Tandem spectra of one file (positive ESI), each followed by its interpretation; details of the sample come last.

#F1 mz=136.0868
136.087 (100, precursor), 109.076 (24, C6H9N2+ loss of HCN), 95.060 (20, C5H7N2+ loss of C2H3N), 96.068 (15), 127.039 (9), 68.049 (9, C4H6N+ loss of C3H4N2), 96.056 (4, C4H6N3+ loss of C3H4), 109.028 (4), 134.071 (4), 119.060 (3, C7H7N2+ loss of NH3), 110.071 (3, C5H8N3+ loss of C2H2), 93.045 (3, C5H5N2+ loss of C2H5N), 54.034 (3, C3H4N+ loss of C4H6N2), 91.054 (2), 69.045 (1, C3H5N2+ loss of C4H5N), 118.065 (1), 94.052 (1), 108.044 (1)
Composition C7H10N3+; not identified further. Estimated probability 1.00. RT = 657 s

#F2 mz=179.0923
137.082 (100, C6H9N4+ loss of C2H2O), 179.093 (40, precursor), 97.039 (21, C4H5N2O+ loss of C4H6N2), 56.013 (18, C2H2NO+), 138.066 (16, C6H8N3O+ loss of C2H3N), 95.060 (13, C5H7N2+ loss of C3H4N2O), 138.102 (11), 138.055 (7), 110.071 (6, C5H8N3+ loss of C3H3NO), 96.056 (6, C4H6N3+ loss of C4H5NO), 136.087 (6, C7H10N3+ loss of HNCO), 161.059 (5), 98.047 (5), 161.082 (5, C8H9N4+ loss of H2O), 119.049 (5), 69.045 (4, C3H5N2+), 97.076 (4, C5H9N2+ loss of C3H2N2O), 88.021 (4)
Composition C8H11N4O+; not identified further. Estimated probability 0.97. RT = 674 s

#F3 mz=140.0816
98.071 (100, C4H8N3+ loss of C2H2O), 140.082 (96, precursor), 122.071 (64, C6H8N3+ loss of H2O), 99.055 (29, C4H7N2O+ loss of C2H3N), 58.029 (20, C2H4NO+ loss of C4H6N2), 116.972 (13), 123.091 (9), 97.076 (8, C5H9N2+ loss of HNCO), 95.060 (7, C5H7N2+ loss of CH3NO), 99.092 (6), 98.096 (5), 58.065 (4, C3H8N+ loss of C3H2N2O), 56.050 (4, C3H6N+ loss of C3H4N2O), 112.087 (4, C5H10N3+ loss of CO), 82.065 (4, C5H8N+ loss of CH2N2O), 70.065 (4), 57.045 (3), 111.091 (3)
Likely formula C6H9N3O ([M+H]+, ion C6H10N3O+). Estimated probability 0.85. RT = 656 s

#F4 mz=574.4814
81.070 (100, C6H9+), 95.085 (100, C7H11+), 109.101 (68, C8H13+), 67.054 (60, C5H7+), 279.231 (55, C18H31O2+), 123.117 (49, C9H15+), 57.070 (22, C4H9+), 83.085 (21, C6H11+), 137.132 (21, C10H17+), 69.070 (19, C5H9+), 71.086 (17, C5H11+), 121.101 (14, C9H13+), 135.117 (14, C10H15+), 107.085 (14, C8H11+), 93.070 (14, C7H9+), 97.101 (14, C7H13+), 276.269 (13, C19H34N+), 261.221 (12, C18H29O+)
Composition C36H64NO4+; not identified further. Estimated probability 0.97. RT = 655 s

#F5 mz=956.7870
81.070 (100, C6H9+), 95.085 (93, C7H11+), 67.054 (74, C5H7+), 109.101 (56, C8H13+), 875.708 (55), 353.229 (51, C18H34NaO5+), 673.496 (47), 69.070 (47, C5H9+), 121.101 (46, C9H13+), 93.070 (45, C7H9+), 613.476 (44), 135.116 (40, C10H15+), 83.085 (34, C6H11+), 675.509 (34), 308.293 (34, C20H38NO+), 97.101 (33, C7H13+), 133.101 (32, C10H13+), 657.502 (31)
Composition C57H107NNaO8+; not identified further. This ion alone may not settle the call. Estimated probability 0.95. RT = 718 s

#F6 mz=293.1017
257.080 (100, C15H13O4+ loss of 2 H2O), 275.091 (33, C15H15O5+ loss of H2O), 153.054 (30, C8H9O3+), 275.127 (27), 59.049 (23, C3H7O+), 101.060 (19, C5H9O2+), 229.085 (17, C14H13O3+ loss of CH2O2 + H2O), 293.106 (14), 177.091 (11, C11H13O2+), 258.083 (8), 275.201 (7), 123.080 (4), 201.091 (4), 115.112 (4), 195.101 (3), 87.044 (3), 146.060 (3), 231.100 (3)
Likely formula C15H16O6 ([M+H]+, ion C15H17O6+). Estimated probability 0.96. RT = 710 s.
Chance of each structure for C15H16O6 [M+H]+: Altenuene, COc1cc(O)c2c(c1)C1=CC(O)C(O)CC1(C)OC2=O 0.16; something else 0.84

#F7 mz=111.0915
111.091 (100, precursor), 70.065 (22, C4H8N+ loss of C2H3N), 71.060 (8, C3H7N2+ loss of C3H4), 68.049 (7, C4H6N+ loss of C2H5N), 69.045 (7, C3H5N2+ loss of C3H6), 94.065 (4, C6H8N+ loss of NH3), 95.060 (4, C5H7N2+ loss of CH4), 83.060 (4, C4H7N2+ loss of C2H4), 85.076 (3, C4H9N2+ loss of C2H2), 88.004 (3), 56.050 (2, C3H6N+ loss of C3H5N), 97.009 (2), 84.081 (2, C5H10N+ loss of HCN), 96.068 (1), 89.002 (1), 71.073 (1), 82.065 (1, C5H8N+ loss of CH3N), 58.065 (1, C3H8N+ loss of C3H3N)
Composition C6H11N2+; not identified further. Estimated probability 1.00. RT = 655 s

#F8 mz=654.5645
339.288 (100, C21H39O3+), 95.085 (53, C7H11+), 81.070 (50, C6H9+), 601.518 (43, C39H69O4+ loss of 2 H2O + NH3), 619.527 (41, C39H71O5+ loss of H2O + NH3), 109.101 (38, C8H13+), 69.070 (37, C5H9+), 83.085 (36, C6H11+), 67.054 (30, C5H7+), 97.101 (28, C7H13+), 355.283 (26, C21H39O4+), 121.101 (26, C9H13+), 337.273 (21, C21H37O3+), 135.117 (19, C10H15+), 57.070 (17, C4H9+), 55.054 (17, C4H7+), 71.085 (16, C5H11+), 123.117 (16, C9H15+)
Composition C39H76NO6+; not identified further. Estimated probability 0.96. RT = 655 s

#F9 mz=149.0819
67.029 (100, C3H3N2+ loss of C4H6N2), 149.082 (34, precursor), 107.060 (14, C6H7N2+ loss of CH2N2), 122.071 (12, C6H8N3+ loss of HCN), 108.068 (11, C6H8N2+•), 109.076 (6, C6H9N2+ loss of CN2), 140.081 (5), 108.056 (4, C5H6N3+ loss of C2H3N), 66.034 (3), 68.032 (3), 81.045 (3), 68.049 (2)
Composition C7H9N4+; not identified further. Estimated probability 1.00. RT = 686 s

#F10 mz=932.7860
81.070 (100, C6H9+), 615.496 (100, C39H67O5+), 95.085 (91, C7H11+), 67.054 (64, C5H7+), 653.473 (63), 603.532 (58, C39H71O4+), 109.101 (50, C8H13+), 637.478 (49), 121.101 (45, C9H13+), 69.070 (42, C5H9+), 93.070 (39, C7H9+), 83.085 (39, C6H11+), 135.117 (39, C10H15+), 99.080 (39, C6H11O+), 601.518 (37, C39H69O4+), 97.101 (34, C7H13+), 71.085 (34, C5H11+), 277.216 (32, C18H29O2+)
Best ion formula, uncertain: C57H106NO8+. RT = 651 s

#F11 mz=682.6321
664.622 (100, C42H82NO4+ loss of H2O), 60.045 (90, C2H6NO+), 280.263 (53, C18H34NO+), 262.252 (52, C18H32N+), 665.626 (30), 298.274 (24, C18H36NO2+), 646.612 (22, C42H80NO3+ loss of 2 H2O), 81.070 (14, C6H9+), 682.632 (14, precursor), 95.085 (14, C7H11+), 67.054 (13, C5H7+), 210.149 (11, C12H20NO2+), 109.101 (11, C8H13+), 93.070 (11, C7H9+), 69.070 (10, C5H9+), 663.608 (10), 133.101 (10, C10H13+), 245.226 (9, C18H29+)
Likely formula C42H83NO5 ([M+H]+, ion C42H84NO5+). Estimated probability 0.99. RT = 651 s

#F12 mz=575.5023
575.502 (100, precursor), 95.085 (58, C7H11+), 81.070 (58, C6H9+), 67.054 (42, C5H7+), 57.070 (39, C4H9+), 71.085 (35, C5H11+), 109.101 (29, C8H13+), 85.101 (22, C6H13+), 83.085 (20, C6H11+), 69.070 (17, C5H9+), 123.117 (16, C9H15+), 93.070 (12, C7H9+), 97.101 (12, C7H13+), 55.054 (9, C4H7+), 239.236 (8, C16H31O+), 107.085 (8, C8H11+), 79.054 (8, C6H7+), 121.101 (8, C9H13+)
Composition C37H67O4+; not identified further. Likely class: Glycerolipids. Estimated probability 1.00. RT = 721 s

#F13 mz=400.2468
201.163 (100, C15H21+), 400.244 (48, precursor), 196.096 (44, C10H14NO3+), 73.028 (37, C3H5O2+), 145.101 (33, C11H13+), 382.234 (29), 200.092 (27, C9H14NO4+), 105.070 (26, C8H9+), 107.085 (23, C8H11+), 159.116 (22, C12H15+), 81.070 (21, C6H9+), 178.086 (16, C10H12NO2+), 188.055 (16), 95.085 (16, C7H11+), 119.085 (15, C9H11+), 168.101 (15, C9H14NO2+), 133.085 (15), 214.107 (15, C10H16NO4+)
Likely formula C24H33NO4 ([M+H]+, ion C24H34NO4+). Estimated probability 0.87. RT = 695 s.
Chance of each structure for C24H33NO4 [M+H]+: CC=CC=CC1C=CC2CC(C)CCC2C1(C)C(=O)C1C(=O)NC(C(C)O)C1=O 0.30; CC=CC=CC1C=CC2CC(C)CCC2C1(C)C(O)=C1C(=O)C(CO)N(C)C1=O 0.20; something else 0.50

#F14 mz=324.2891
62.060 (100, C2H8NO+), 324.288 (26, precursor), 81.070 (11, C6H9+), 95.085 (9, C7H11+), 67.054 (6, C5H7+), 69.070 (6, C5H9+), 306.278 (5, C20H36NO+ loss of H2O), 109.101 (5, C8H13+), 83.085 (5, C6H11+), 280.182 (4), 115.075 (4, C6H11O2+), 307.261 (4), 123.116 (2)
Composition C20H38NO2+; not identified further. Likely class: Organonitrogen compounds. Estimated probability 1.00. RT = 652 s

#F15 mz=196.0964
196.097 (100, precursor), 178.086 (22, C10H12NO2+ loss of H2O), 137.059 (7, C8H9O2+ loss of C2H5NO), 112.076 (6, C6H10NO+ loss of C4H4O2), 140.034 (6, C6H6NO3+ loss of C4H8), 150.091 (4, C9H12NO+ loss of CH2O2), 69.070 (4, C5H9+), 179.071 (4, C10H11O3+ loss of NH3), 81.070 (3, C6H9+), 128.034 (3, C5H6NO3+ loss of C5H8), 154.050 (3, C7H8NO3+ loss of C3H6), 154.086 (3, C8H12NO2+ loss of C2H2O), 156.101 (3), 109.065 (3, C7H9O+ loss of C3H5NO2), 153.091 (3, C9H13O2+ loss of HNCO), 122.096 (3, C8H12N+ loss of C2H2O3), 136.039 (2, C7H6NO2+ loss of C3H8O), 109.101 (2, C8H13+ loss of C2HNO3)
Composition C10H14NO3+; not identified further. Estimated probability 1.00. RT = 675 s

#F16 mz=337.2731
337.272 (100, precursor), 95.085 (45, C7H11+), 81.070 (45, C6H9+), 67.054 (34, C5H7+), 69.070 (28, C5H9+), 231.955 (27), 109.101 (26, C8H13+), 83.085 (23, C6H11+), 97.101 (16, C7H13+), 123.116 (15, C9H15+), 315.062 (15), 55.054 (14, C4H7+), 196.111 (14), 57.034 (13, C3H5O+), 93.070 (13, C7H9+), 121.101 (11, C9H13+), 240.991 (11), 107.085 (10, C8H11+)
Composition C21H37O3+; not identified further. Estimated probability 1.00. RT = 664 s

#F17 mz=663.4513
495.265 (100, C30H40O4P+), 439.202 (67, C26H32O4P+), 551.328 (51, C34H48O4P+), 607.390 (42, C38H56O4P+ loss of C4H8), 383.140 (41, C22H24O4P+), 496.268 (19), 327.077 (16, C18H16O4P+), 57.070 (14), 663.451 (13, precursor), 440.206 (11), 552.331 (11), 608.393 (10), 384.143 (5)
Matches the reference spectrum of Tris(2,4-di-tert-butylphenyl)phosphate. Formula C42H63O4P, ion [M+H]+, structure CC(C)(C)c1ccc(OP(=O)(Oc2ccc(C(C)(C)C)cc2C(C)(C)C)Oc2ccc(C(C)(C)C)cc2C(C)(C)C)c(C(C)(C)C)c1. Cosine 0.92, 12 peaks. RT = 669 s

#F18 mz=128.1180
111.091 (100, C6H11N2+ loss of NH3), 128.118 (26, precursor), 70.065 (20, C4H8N+ loss of C2H6N2), 59.061 (8, C2H7N2+ loss of C4H7N), 85.076 (7, C4H9N2+ loss of C2H5N), 112.095 (6), 84.081 (5, C5H10N+ loss of CH4N2), 58.065 (5, C3H8N+ loss of C3H6N2), 71.060 (5, C3H7N2+ loss of C3H7N), 100.087 (4), 86.060 (4), 83.060 (3), 60.045 (3), 82.065 (2), 87.091 (2)
Composition C6H14N3+; not identified further. Estimated probability 1.00. RT = 665 s.
Chance of each structure for C6H13N3 [M+H]+: 2-(2-methyl-4,5-dihydroimidazol-1-yl)ethanamine, CC1=NCCN1CCN 0.10; something else 0.90

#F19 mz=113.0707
83.060 (100, C4H7N2+ loss of CH2O), 69.033 (17, C4H5O+ loss of CH4N2), 70.065 (12, C4H8N+ loss of HNCO), 54.034 (12, C3H4N+ loss of C2H5NO), 96.081 (12), 113.071 (10, precursor), 58.065 (5, C3H8N+ loss of C2HNO), 95.060 (5, C5H7N2+ loss of H2O), 71.060 (4, C3H7N2+ loss of C2H2O), 72.081 (4), 97.076 (4), 84.064 (3), 79.054 (2), 85.076 (2)
Composition C5H9N2O+; not identified further. Estimated probability 1.00. RT = 687 s

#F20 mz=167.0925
125.082 (100, C5H9N4+ loss of C2H2O), 124.087 (18, C6H10N3+ loss of HNCO), 167.092 (15, precursor), 150.102 (8), 83.060 (5, C4H7N2+ loss of C3H4N2O), 109.076 (5, C6H9N2+ loss of CH2N2O), 126.102 (4), 126.085 (3), 59.061 (2)
Likely formula C7H10N4O ([M+H]+, ion C7H11N4O+). Likely class: Organonitrogen compounds. Estimated probability 0.95. RT = 654 s.
Chance of each structure for C7H10N4O [M+H]+: CC(=O)Nc1nc(C)nc(C)n1 (in silico) 0.06; CC(=O)Nc1nnc(C)c(C)n1 (in silico) 0.05; N-[6-(methylamino)pyrimidin-4-yl]acetamide, CNc1cc(NC(C)=O)ncn1 0.04; something else 0.85

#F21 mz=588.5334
306.278 (100, C20H36NO+), 308.294 (48, C20H38NO+), 62.060 (46, C2H8NO+), 324.289 (26, C20H38NO2+), 326.304 (14, C20H40NO2+), 307.283 (11), 309.301 (5), 81.070 (3), 95.085 (3), 325.292 (3), 98.060 (2), 69.070 (2)
Likely formula C38H69NO3 ([M+H]+, ion C38H70NO3+). Likely class: Fatty Acyls. Estimated probability 0.92. RT = 683 s.
Chance of each structure for C38H69NO3 [M+H]+: CCCCCC=CCC=CCCCCCCCC(=O)NCCOC(=O)CCCCCCCC=CCCCCCCCC (in silico) 0.19; something else 0.81

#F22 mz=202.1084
161.082 (100, C8H9N4+ loss of C2H3N), 202.108 (37, precursor), 120.055 (23, C6H6N3+ loss of C4H6N2), 102.091 (14), 160.074 (11, C8H8N4+•), 179.092 (10), 128.143 (9), 165.091 (9), 121.064 (8), 69.989 (8), 134.071 (6, C7H8N3+ loss of C3H4N2), 162.089 (5), 93.070 (5, C7H9+), 93.045 (5, C5H5N2+), 175.098 (5, C9H11N4+ loss of HCN), 183.102 (5), 62.060 (5), 160.086 (3)
Composition C10H12N5+; not identified further. Estimated probability 1.00. RT = 709 s

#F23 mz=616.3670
616.366 (100, precursor), 95.085 (5, C7H11+), 81.070 (4, C6H9+), 588.372 (4, C29H51N5NaO6+ loss of CO), 67.054 (3, C5H7+), 109.101 (2, C8H13+), 69.070 (2, C5H9+), 360.226 (1), 93.070 (1, C7H9+), 149.132 (1, C11H17+), 301.189 (1), 197.090 (1, C7H14N2NaO3+), 339.292 (1, C24H37N+•)
Likely formula C30H51N5O7 ([M+Na]+, ion C30H51N5NaO7+). This ion alone may not settle the call. Estimated probability 0.93. RT = 704 s

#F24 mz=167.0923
125.082 (100, C5H9N4+ loss of C2H2O), 167.092 (18, precursor), 124.087 (16, C6H10N3+ loss of HNCO), 83.060 (6, C4H7N2+ loss of C3H4N2O), 150.102 (5), 126.086 (3), 126.102 (3), 109.076 (3)
Likely formula C7H10N4O ([M+H]+, ion C7H11N4O+). Likely class: Organonitrogen compounds. Estimated probability 0.95. RT = 680 s.
Chance of each structure for C7H10N4O [M+H]+: CC(=O)Nc1nc(C)nc(C)n1 (in silico) 0.06; CC(=O)Nc1nnc(C)c(C)n1 (in silico) 0.05; N-[6-(methylamino)pyrimidin-4-yl]acetamide, CNc1cc(NC(C)=O)ncn1 0.04; something else 0.85

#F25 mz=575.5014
575.502 (100, precursor), 95.085 (55, C7H11+), 81.070 (48, C6H9+), 67.054 (38, C5H7+), 57.070 (33, C4H9+), 71.085 (29, C5H11+), 109.101 (27, C8H13+), 83.085 (17, C6H11+), 85.101 (17, C6H13+), 69.070 (17, C5H9+), 123.117 (13, C9H15+), 97.101 (11, C7H13+), 93.070 (10, C7H9+), 55.054 (9, C4H7+), 263.236 (8, C18H31O+), 79.054 (8, C6H7+), 121.101 (8, C9H13+), 107.085 (8, C8H11+)
Likely formula C37H68O5 ([M+H-H2O]+, ion C37H67O4+). Likely class: Glycerolipids. Estimated probability 0.95. RT = 688 s

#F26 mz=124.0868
124.087 (100, precursor), 83.060 (16, C4H7N2+ loss of C2H3N), 81.045 (11, C4H5N2+ loss of C2H5N), 82.052 (7), 107.060 (3, C6H7N2+ loss of NH3), 97.076 (2, C5H9N2+ loss of HCN), 56.050 (2, C3H6N+ loss of C3H4N2), 54.034 (2, C3H4N+ loss of C3H6N2), 96.068 (1), 68.049 (1, C4H6N+ loss of C2H4N2), 82.065 (1, C5H8N+ loss of CH2N2), 95.060 (1, C5H7N2+ loss of CH3N), 108.080 (1), 80.049 (1, C5H6N+ loss of CH4N2), 84.044 (1)
Composition C6H10N3+; not identified further. Estimated probability 1.00. RT = 714 s

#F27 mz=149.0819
67.029 (100, C3H3N2+ loss of C4H6N2), 149.082 (53, precursor), 122.071 (21, C6H8N3+ loss of HCN), 108.068 (18, C6H8N2+•), 107.060 (16, C6H7N2+ loss of CH2N2), 109.076 (10, C6H9N2+ loss of CN2), 140.082 (6), 66.034 (5, C4H4N+ loss of C3H5N3), 108.056 (4, C5H6N3+ loss of C2H3N), 105.070 (4), 110.084 (3), 68.049 (2), 81.045 (2)
Composition C7H9N4+; not identified further. Estimated probability 1.00. RT = 656 s

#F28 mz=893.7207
81.070 (100, C6H9+), 95.085 (92, C7H11+), 613.480 (76), 67.054 (72, C5H7+), 277.216 (65, C18H29O2+), 93.070 (63, C7H9+), 109.101 (58, C8H13+), 121.101 (54, C9H13+), 135.117 (52, C10H15+), 179.143 (45, C12H19O+), 71.085 (44, C5H11+), 79.054 (42, C6H7+), 107.085 (41, C8H11+), 69.070 (40, C5H9+), 615.499 (39, C39H67O5+), 99.080 (36, C6H11O+), 599.503 (35, C39H67O4+), 261.221 (35, C18H29O+)
Best ion formula, uncertain: C55H98NaO7+. RT = 653 s

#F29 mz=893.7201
893.714 (100, precursor), 81.070 (28, C6H9+), 95.085 (24, C7H11+), 613.481 (18), 283.263 (16, C18H35O2+), 67.054 (16, C5H7+), 311.293 (14, C20H39O2+), 109.101 (13, C8H13+), 277.216 (12, C18H29O2+), 93.070 (12, C7H9+), 69.070 (11, C5H9+), 637.477 (11), 121.101 (10, C9H13+), 107.085 (9, C8H11+), 123.117 (9, C9H15+), 83.085 (8, C6H11+), 599.507 (8), 79.054 (7, C6H7+)
Best ion formula, uncertain: C55H98NaO7+. RT = 698 s

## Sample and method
Species named by the depositors: Alternaria
Instrument: Q Exactive
Preparation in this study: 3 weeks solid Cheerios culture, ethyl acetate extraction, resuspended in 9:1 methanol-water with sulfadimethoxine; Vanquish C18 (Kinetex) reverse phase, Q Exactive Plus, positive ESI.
Material: fungal culture extract
Method: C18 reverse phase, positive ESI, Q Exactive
Time: 3 weeks
Extract: ethyl acetate
Study: Chemical and Genetic Fungal Diversity
